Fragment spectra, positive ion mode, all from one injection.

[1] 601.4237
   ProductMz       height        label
     105.071          318      C8H9+
     107.082          296
     107.088          267
     109.102          253     C8H13+
     119.085          469     C9H11+
     119.090          184
     121.098          678
     121.107          227
     123.116          221     C9H15+
     131.085          336    C10H11+
     133.101          429    C10H13+
     135.117          216    C10H15+
     143.088          360
     145.100          495    C11H13+
     147.121          195
     157.102          612    C12H13+
     159.079          246   C11H11O+
     159.119          468
     167.106          999  C10H15O2+
     169.101          188    C13H13+
     171.117          380    C13H15+
     173.128          186
     183.118          264    C14H15+
     185.133          336    C14H17+
     195.121          211
     197.134          374    C15H17+
     199.147          229    C15H19+
     209.134          259    C16H17+
     210.141          189
     211.151          212
     221.131          213    C17H17+
     221.152          280  C14H21O2+
     223.148          218    C17H19+
     225.165          176    C17H21+
     233.155          359  C15H21O2+
     237.162          180    C18H21+
Result: The ion is C40H57O4+. Likely class: Prenol lipids. It comes off at 153 s. Collision energy 20.

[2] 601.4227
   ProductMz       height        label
     105.069          336      C8H9+
     107.086          548     C8H11+
     109.101          436     C8H13+
     119.079          193
     119.085          509     C9H11+
     121.102          970
     123.081          197    C8H11O+
     133.101          451    C10H13+
     143.082          374
     145.100          601    C11H13+
     147.119          255    C11H15+
     155.087          281
     157.103          765    C12H13+
     159.118          774    C12H15+
     163.113          208   C11H15O+
     167.107          999  C10H15O2+
     169.106          392
     171.115          611
     173.087          221
     173.096          272   C12H13O+
     173.131          351    C13H17+
     175.110          238   C12H15O+
     183.115          450    C14H15+
     195.113          208
     197.131          354    C15H17+
     199.150          245    C15H19+
     207.116          302    C16H15+
     209.141          233
     211.152          339
     221.149          420
     222.144          215
     223.148          389    C17H19+
     233.151          483
     259.155          198
     371.254          191  C24H35O3+
     565.383          367
Result: The ion is C40H57O4+. Likely class: Prenol lipids. It comes off at 154 s. Collision energy 20.

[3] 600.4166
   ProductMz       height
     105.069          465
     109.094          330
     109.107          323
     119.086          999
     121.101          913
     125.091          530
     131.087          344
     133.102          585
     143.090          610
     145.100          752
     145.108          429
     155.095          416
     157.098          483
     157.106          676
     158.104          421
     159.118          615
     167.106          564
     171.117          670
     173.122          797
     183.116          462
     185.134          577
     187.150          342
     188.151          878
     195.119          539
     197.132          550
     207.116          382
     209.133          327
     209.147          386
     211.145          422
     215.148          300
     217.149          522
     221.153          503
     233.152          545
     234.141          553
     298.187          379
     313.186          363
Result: Unassigned. It comes off at 157 s. Collision energy 20.

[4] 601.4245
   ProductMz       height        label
     105.070          196      C8H9+
     107.085          512     C8H11+
     109.099          210
     119.085          442     C9H11+
     121.101          373
     123.080          292    C8H11O+
     133.101          487    C10H13+
     133.108          177
     135.079          193    C9H11O+
     135.117          269    C10H15+
     137.095          172    C9H13O+
     145.092          274
     145.102          460    C11H13+
     147.082          190   C10H11O+
     147.118          252    C11H15+
     155.105          172   C9H15O2+
     157.103          499    C12H13+
     159.118          452    C12H15+
     161.133          207    C12H17+
     165.091          671  C10H13O2+
     169.102          157    C13H13+
     171.118          311    C13H15+
     173.131          220    C13H17+
     183.116          425    C14H15+
     185.135          160
     195.118          263    C15H15+
     197.133          178    C15H17+
     203.142          407   C14H19O+
     207.116          164    C16H15+
     209.126          332
     209.142          288
     221.155          999  C14H21O2+
     223.147          200    C17H19+
     235.149          180    C18H19+
     237.165          171    C18H21+
     601.425          424 C40H57O4+ (precursor)
Result: The ion is C40H57O4+. Likely class: Prenol lipids. It comes off at 160 s. Collision energy 20.

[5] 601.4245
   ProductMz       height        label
     105.070          210      C8H9+
     107.086          374     C8H11+
     109.065          161     C7H9O+
     109.101          149     C8H13+
     119.081          157
     119.088          407
     121.101          412
     131.082          126
     131.089          140
     133.102          316    C10H13+
     135.117          140    C10H15+
     143.084          129    C11H11+
     145.100          439    C11H13+
     147.118          250    C11H15+
     155.106          173   C9H15O2+
     157.102          459    C12H13+
     159.118          367    C12H15+
     161.121          138
     165.087          277
     165.095          260
     169.101          180    C13H13+
     171.117          319    C13H15+
     173.132          168    C13H17+
     181.122          127  C11H17O2+
     183.117          174    C14H15+
     185.131          172    C14H17+
     195.119          191    C15H15+
     197.133          216    C15H17+
     199.147          179    C15H19+
     203.141          170   C14H19O+
     209.130          182    C16H17+
     211.147          219    C16H19+
     221.154          999  C14H21O2+
     222.156          209
     491.351          138 C33H47O3+ (C7H10O lost)
     601.426          330 C40H57O4+ (precursor)
Result: The ion is C40H57O4+. Likely class: Prenol lipids. It comes off at 161 s. Collision energy 20.

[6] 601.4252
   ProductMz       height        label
     105.071          205      C8H9+
     107.085          328     C8H11+
     109.101          161     C8H13+
     119.086          477     C9H11+
     121.101          220
     123.082           86
     131.089          124
     133.100          358    C10H13+
     135.118          113    C10H15+
     137.097          149    C9H13O+
     143.084          118    C11H11+
     145.102          404    C11H13+
     147.081          137   C10H11O+
     147.115          235    C11H15+
     155.108           91   C9H15O2+
     157.101          302    C12H13+
     159.116          403    C12H15+
     165.091          384  C10H13O2+
     169.101          150    C13H13+
     171.118          292    C13H15+
     173.132          189    C13H17+
     175.149          100    C13H19+
     181.124           95  C11H17O2+
     183.115          202    C14H15+
     185.134          158    C14H17+
     195.117          141    C15H15+
     197.133          172    C15H17+
     203.142          214   C14H19O+
     209.132          156    C16H17+
     211.147          208    C16H19+
     221.154          999  C14H21O2+
     222.155          157
     223.143          104
     225.168          113
     237.162           97    C18H21+
     601.427          269 C40H57O4+ (precursor)
Result: The ion is C40H57O4+. Likely class: Prenol lipids. It comes off at 161 s. Collision energy 20.

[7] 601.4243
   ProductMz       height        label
     105.070          151      C8H9+
     107.086          264     C8H11+
     109.102          152     C8H13+
     119.086          328     C9H11+
     121.102          189
     123.081          146    C8H11O+
     131.084          193    C10H11+
     133.097          213
     133.105          188
     135.117          122    C10H15+
     137.095          133    C9H13O+
     143.087          138    C11H11+
     145.094          121
     145.102          418    C11H13+
     147.080          112   C10H11O+
     147.116          206    C11H15+
     155.107          155   C9H15O2+
     157.100          400    C12H13+
     159.115          389
     165.091          454  C10H13O2+
     169.103          175    C13H13+
     171.117          237    C13H15+
     173.132          230    C13H17+
     183.117          223    C14H15+
     185.130          285
     195.120          129
     197.133          381    C15H17+
     199.151          112
     203.142          170   C14H19O+
     209.133          123    C16H17+
     221.154          999  C14H21O2+
     222.156          108
     223.151          154    C17H19+
     287.197          131
     491.351          112 C33H47O3+ (C7H10O lost)
     601.423          387 C40H57O4+ (precursor)
Result: The ion is C40H57O4+. Likely class: Prenol lipids. It comes off at 163 s. Collision energy 20.

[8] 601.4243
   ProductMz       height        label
     105.070          186      C8H9+
     107.086          272     C8H11+
     109.102          178     C8H13+
     119.085          294     C9H11+
     121.102          310
     123.081          137    C8H11O+
     131.084          161    C10H11+
     133.102          321    C10H13+
     143.087          177    C11H11+
     145.101          500    C11H13+
     147.083          175
     147.117          226    C11H15+
     157.103          357
     158.108          106
     159.117          369    C12H15+
     165.091          456  C10H13O2+
     169.102          168    C13H13+
     171.115          249    C13H15+
     173.133          208    C13H17+
     175.112          115   C12H15O+
     175.148          111    C13H19+
     181.124          117  C11H17O2+
     183.115          105    C14H15+
     185.129          162
     195.112          142
     197.133          284    C15H17+
     199.147          134    C15H19+
     203.143          210   C14H19O+
     209.135          244    C16H17+
     211.147          102    C16H19+
     215.142          105   C15H19O+
     221.154          999  C14H21O2+
     222.158          168
     235.154          119
     491.355          110 C33H47O3+ (C7H10O lost)
     601.426          279 C40H57O4+ (precursor)
Result: The ion is C40H57O4+. Likely class: Prenol lipids. It comes off at 163 s. Collision energy 20.

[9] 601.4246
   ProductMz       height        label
     105.072          171
     107.087          302     C8H11+
     109.101          163     C8H13+
     119.086          357     C9H11+
     121.100          354
     123.083           99
     131.087          140    C10H11+
     133.101          407    C10H13+
     143.087          163    C11H11+
     145.102          444    C11H13+
     146.104           88
     147.115          207    C11H15+
     151.074           94
     153.081          132
     155.108          101
     157.102          307    C12H13+
     158.105          117
     159.117          363    C12H15+
     163.112          104   C11H15O+
     165.092          432  C10H13O2+
     169.100          105    C13H13+
     171.118          328    C13H15+
     173.135          244
     183.119          141
     185.131          181    C14H17+
     197.133          281    C15H17+
     199.147          114    C15H19+
     203.145          250   C14H19O+
     209.131          203    C16H17+
     221.153          999  C14H21O2+
     222.159          202
     223.148          135    C17H19+
     225.165          138    C17H21+
     237.162           96    C18H21+
     283.211           91
     601.423          305 C40H57O4+ (precursor)
Result: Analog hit: Antheraxanthin | CC(C=CC=C(C)C=CC1=C(C)CC(O)CC1(C)C)=CC=CC=C(C)C=CC=C(C)C=CC12OC1(C)CC(O)CC2(C)C | [M+H]+ | delta +15.9949 | +O. So [M+H]+ of C40H56O4. Suggests an extra oxygen (hydroxylated or oxidized form). The scaffold is a hypothesis. It comes off at 163 s. Collision energy 20.

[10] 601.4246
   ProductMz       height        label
     105.070          133      C8H9+
     107.085          186     C8H11+
     109.103          169     C8H13+
     119.087          384     C9H11+
     121.102          259
     131.085          197    C10H11+
     133.102          344    C10H13+
     135.120          127
     137.099          157
     143.077          115
     143.087          124    C11H11+
     145.101          418    C11H13+
     147.083          122
     147.117          221    C11H15+
     151.076          149   C9H11O2+
     157.099          653    C12H13+
     159.118          296    C12H15+
     163.108          132
     165.089          460  C10H13O2+
     171.119          335    C13H15+
     173.134          222    C13H17+
     175.110          116   C12H15O+
     175.148          138    C13H19+
     183.118          165    C14H15+
     185.133          193    C14H17+
     187.148          113    C14H19+
     195.116          124    C15H15+
     197.129          150
     197.141          243
     199.147          235    C15H19+
     203.142          262   C14H19O+
     209.132          201    C16H17+
     221.153          999  C14H21O2+
     222.157          214
     237.161          124
     601.429          267 C40H57O4+ (precursor)
Result: The ion is C40H57O4+. Likely class: Prenol lipids. It comes off at 164 s. Collision energy 20.

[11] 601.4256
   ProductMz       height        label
     105.071          310      C8H9+
     107.086          310     C8H11+
     109.065          170     C7H9O+
     109.102          154     C8H13+
     119.085          476     C9H11+
     121.102          391
     131.081          118
     133.101          324    C10H13+
     135.117          167    C10H15+
     137.097          163    C9H13O+
     143.087          169    C11H11+
     145.101          507    C11H13+
     147.084          167
     147.119          191    C11H15+
     151.109          132
     157.090          121
     157.098          459
     157.108          118
     159.118          309    C12H15+
     163.116          118
     165.093          388  C10H13O2+
     169.103          169    C13H13+
     171.117          292    C13H15+
     173.133          168    C13H17+
     175.111          135   C12H15O+
     185.129          151
     187.132          162
     195.117          173    C15H15+
     197.131          274    C15H17+
     209.134          256    C16H17+
     211.150          139    C16H19+
     221.154          999  C14H21O2+
     223.148          187    C17H19+
     237.160          169
     287.207          117
     601.422          254 C40H57O4+ (precursor)
Result: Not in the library, but it fragments like Antheraxanthin (CC(C=CC=C(C)C=CC1=C(C)CC(O)CC1(C)C)=CC=CC=C(C)C=CC=C(C)C=CC12OC1(C)CC(O)CC2(C)C) offset by +15.9949 = +O. Likely C40H56O4, observed as [M+H]+. The scaffold is a hypothesis. It comes off at 164 s. Collision energy 20.

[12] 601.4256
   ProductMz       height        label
     105.071          141      C8H9+
     107.085          468     C8H11+
     119.086          401     C9H11+
     121.102          284
     123.080          140    C8H11O+
     131.082          243
     133.101          462    C10H13+
     137.097          143    C9H13O+
     143.077          163
     143.086          159    C11H11+
     145.101          579    C11H13+
     147.118          117    C11H15+
     151.077          125   C9H11O2+
     157.103          401    C12H13+
     159.117          383    C12H15+
     165.093          452
     169.100          145    C13H13+
     171.115          418    C13H15+
     173.136          164
     175.110          135   C12H15O+
     183.118          228    C14H15+
     185.133          369    C14H17+
     187.151          130
     190.167          126
     195.113          132
     197.128          265
     203.143          164   C14H19O+
     209.136          234
     221.153          999  C14H21O2+
     222.156          290
     223.150          200    C17H19+
     235.152          126
     237.165          178    C18H21+
     247.144          142
     319.222          180
     601.427          315 C40H57O4+ (precursor)
Result: The ion is C40H57O4+. Likely class: Prenol lipids. It comes off at 165 s. Collision energy 20.

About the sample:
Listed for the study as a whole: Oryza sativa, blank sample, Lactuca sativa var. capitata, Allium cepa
Mass spectrometer: Waters Xevo G2 Q-Tof
Run details: organism: Arachis hypogaea; tissue: leaf, stem; growth med: soil (promix and vermiculite)
Study: Food lipidomics for 155 agricultural plant products
Accession: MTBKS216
